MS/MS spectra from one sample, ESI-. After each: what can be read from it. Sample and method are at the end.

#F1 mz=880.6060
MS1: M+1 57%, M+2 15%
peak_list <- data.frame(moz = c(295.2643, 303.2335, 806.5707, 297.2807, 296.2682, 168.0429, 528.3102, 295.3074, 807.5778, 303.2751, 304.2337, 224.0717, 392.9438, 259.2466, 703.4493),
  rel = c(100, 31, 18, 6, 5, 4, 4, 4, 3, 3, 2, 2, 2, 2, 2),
  label = c("C19H35O2-", "C20H31O2-", "C46H81NO8P- loss of C3H6O2", "C19H37O2-", NA, "C4H11NO4P-", "C27H47NO7P-", NA, NA, NA, NA, NA, NA, NA, NA))
Head-group and chain ions give phosphatidylcholine: PC 19:1_20:4, C47H84NO8P, [M+CH3COO]-. Double-bond positions are not determined. Retention time: 12.5 min. CE 30.

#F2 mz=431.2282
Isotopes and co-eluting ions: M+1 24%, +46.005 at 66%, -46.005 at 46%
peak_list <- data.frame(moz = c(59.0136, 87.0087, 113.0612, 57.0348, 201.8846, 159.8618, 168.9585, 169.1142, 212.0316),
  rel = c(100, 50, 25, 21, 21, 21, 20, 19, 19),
  label = c("C2H3O2-", "C3H3O3-", "C6H9O2-", "C3H5O-", NA, NA, NA, NA, "C9H8O6-•"))
The ion is C21H35O9-. Confidence 1.00. Retention time: 12.5 min. CE 30.

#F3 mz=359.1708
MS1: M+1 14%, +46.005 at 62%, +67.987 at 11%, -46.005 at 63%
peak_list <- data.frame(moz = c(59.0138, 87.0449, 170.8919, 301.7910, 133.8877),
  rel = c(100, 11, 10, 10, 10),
  label = c("C2H3O2-", "C4H7O2-", NA, NA, NA))
The ion is C17H27O8-. Confidence 0.94. Retention time: 12.5 min. CE 30.

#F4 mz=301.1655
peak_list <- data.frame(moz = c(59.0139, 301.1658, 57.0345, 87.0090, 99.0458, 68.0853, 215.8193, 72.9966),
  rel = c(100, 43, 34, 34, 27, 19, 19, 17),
  label = c("C2H3O2-", "C15H25O6- (precursor)", "C3H5O-", "C3H3O3-", "C5H7O2-", NA, NA, NA))
The ion is C15H25O6-. Confidence 0.99. Retention time: 12.5 min. CE 30.

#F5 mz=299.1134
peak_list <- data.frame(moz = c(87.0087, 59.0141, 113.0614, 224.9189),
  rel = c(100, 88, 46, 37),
  label = c("C3H3O3-", "C2H3O2-", "C6H9O2-", NA))
The ion is C14H19O7-. Confidence 0.92. Retention time: 12.5 min. CE 30.

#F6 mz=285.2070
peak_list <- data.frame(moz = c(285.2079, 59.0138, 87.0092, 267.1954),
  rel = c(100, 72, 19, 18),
  label = c("C16H29O4- (precursor)", "C2H3O2-", "C3H3O3-", NA))
The ion is C16H29O4-. Confidence 1.00. Retention time: 12.5 min. CE 30.

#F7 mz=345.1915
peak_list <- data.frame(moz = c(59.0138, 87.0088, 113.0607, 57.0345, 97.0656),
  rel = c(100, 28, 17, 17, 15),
  label = c("C2H3O2-", "C3H3O3-", "C6H9O2-", "C3H5O-", "C6H9O-"))
The ion is C17H29O7-. Confidence 0.98. Retention time: 12.5 min. CE 30.

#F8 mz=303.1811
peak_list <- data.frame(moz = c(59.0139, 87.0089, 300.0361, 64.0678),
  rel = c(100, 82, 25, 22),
  label = c("C2H3O2-", "C3H3O3-", NA, NA))
The ion is C15H27O6-. Confidence 0.94. Retention time: 12.5 min. CE 30.

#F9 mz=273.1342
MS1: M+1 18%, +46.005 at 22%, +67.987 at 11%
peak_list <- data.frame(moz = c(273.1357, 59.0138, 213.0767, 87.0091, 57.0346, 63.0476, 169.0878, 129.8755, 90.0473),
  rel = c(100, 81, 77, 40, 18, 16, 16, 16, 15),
  label = c("C13H21O6- (precursor)", "C2H3O2-", "C10H13O5- loss of C3H8O", "C3H3O3-", "C3H5O-", NA, "C9H13O3-", NA, "C7H6-•"))
The ion is C13H21O6-. Confidence 1.00. Retention time: 12.5 min. CE 30.

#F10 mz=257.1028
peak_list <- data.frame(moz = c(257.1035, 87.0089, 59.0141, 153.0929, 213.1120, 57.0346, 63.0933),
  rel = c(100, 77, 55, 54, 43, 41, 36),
  label = c("C12H17O6- (precursor)", "C3H3O3-", "C2H3O2-", "C9H13O2-", NA, "C3H5O-", NA))
The ion is C12H17O6-. Confidence 0.99. Retention time: 12.5 min. CE 30.

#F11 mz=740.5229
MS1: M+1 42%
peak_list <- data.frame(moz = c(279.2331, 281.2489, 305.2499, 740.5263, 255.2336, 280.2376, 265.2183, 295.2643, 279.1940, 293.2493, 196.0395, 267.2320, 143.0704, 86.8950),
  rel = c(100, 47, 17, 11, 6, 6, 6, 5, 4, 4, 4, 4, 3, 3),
  label = c("C18H31O2-", "C18H33O2-", NA, "C41H75NO8P- (precursor)", "C16H31O2-", NA, NA, "C19H35O2-", NA, "C19H33O2-", NA, NA, NA, NA))
Fragments are those of a phosphatidylethanolamine. Mass fits PE 18:1_18:2, C41H76NO8P, as [M-H]-. Retention time: 12.5 min. CE 30.

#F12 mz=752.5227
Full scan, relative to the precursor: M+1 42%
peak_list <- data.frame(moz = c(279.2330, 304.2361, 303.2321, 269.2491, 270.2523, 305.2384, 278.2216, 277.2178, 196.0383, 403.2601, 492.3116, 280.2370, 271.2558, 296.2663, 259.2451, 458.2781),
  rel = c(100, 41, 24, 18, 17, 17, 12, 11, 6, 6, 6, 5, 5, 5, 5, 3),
  label = c("C18H31O2-", NA, "C20H31O2-", "C17H33O2-", NA, NA, NA, "C18H29O2-", "C5H11NO5P-", NA, NA, NA, NA, NA, NA, NA))
Fragments are those of a phosphatidylethanolamine. Mass fits PE 17:0_20:4, C42H76NO8P, as [M-H]-. Retention time: 12.5 min. CE 30.

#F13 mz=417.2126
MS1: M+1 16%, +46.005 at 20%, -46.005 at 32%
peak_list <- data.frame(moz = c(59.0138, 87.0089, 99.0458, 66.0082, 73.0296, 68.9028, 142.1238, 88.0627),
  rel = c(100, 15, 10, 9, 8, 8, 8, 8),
  label = c("C2H3O2-", "C3H3O3-", "C5H7O2-", NA, "C3H5O2-", NA, NA, NA))
The ion is C20H33O9-. Confidence 0.96. Retention time: 12.5 min. CE 30.

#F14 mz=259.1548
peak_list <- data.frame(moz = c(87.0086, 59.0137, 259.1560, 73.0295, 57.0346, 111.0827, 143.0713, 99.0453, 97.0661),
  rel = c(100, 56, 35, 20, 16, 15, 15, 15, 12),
  label = c("C3H3O3-", "C2H3O2-", "C13H23O5- (precursor)", "C3H5O2-", "C3H5O-", NA, "C7H11O3-", "C5H7O2-", "C6H9O-"))
The ion is C13H23O5-. Confidence 1.00. Retention time: 12.5 min. CE 30.

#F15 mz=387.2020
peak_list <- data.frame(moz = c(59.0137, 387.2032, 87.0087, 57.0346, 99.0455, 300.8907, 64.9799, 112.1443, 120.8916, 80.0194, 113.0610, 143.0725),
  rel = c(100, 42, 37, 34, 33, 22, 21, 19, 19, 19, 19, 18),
  label = c("C2H3O2-", "C19H31O8- (precursor)", "C3H3O3-", "C3H5O-", "C5H7O2-", NA, NA, NA, NA, NA, "C6H9O2-", NA))
The ion is C19H31O8-. Confidence 1.00. Retention time: 12.5 min. CE 30.

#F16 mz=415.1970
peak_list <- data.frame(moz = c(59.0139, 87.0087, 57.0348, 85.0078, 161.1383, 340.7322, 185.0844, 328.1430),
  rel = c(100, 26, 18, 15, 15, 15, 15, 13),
  label = c("C2H3O2-", "C3H3O3-", "C3H5O-", NA, NA, NA, NA, NA))
The ion is C20H31O9-. Confidence 0.96. Retention time: 12.5 min. CE 30.

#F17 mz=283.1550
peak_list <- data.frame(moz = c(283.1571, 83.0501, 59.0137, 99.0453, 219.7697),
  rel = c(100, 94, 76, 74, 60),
  label = c("C15H23O5- (precursor)", "C5H7O-", "C2H3O2-", "C5H7O2-", NA))
The ion is C15H23O5-. Confidence 0.94. Retention time: 12.5 min. CE 30.

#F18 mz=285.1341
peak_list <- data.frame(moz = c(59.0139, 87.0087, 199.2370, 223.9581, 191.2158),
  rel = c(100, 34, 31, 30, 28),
  label = c("C2H3O2-", "C3H3O3-", NA, NA, NA))
The ion is C14H21O6-. Confidence 0.92. Retention time: 12.5 min. CE 30.

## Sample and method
Species: Caenorhabditis elegans
Acquired on: Thermo Orbitrap ID-X Tribrid
Sample: time: day 1 adult; genotype: osm-8(dr170) ptr-23(dr180) double mutant; material: whole worms (day 1 adults); method: negative mode lipidomics, C18; medium: NGM plates with OP50, 51 mM NaCl; sample source: C.Elegans tissue
Study: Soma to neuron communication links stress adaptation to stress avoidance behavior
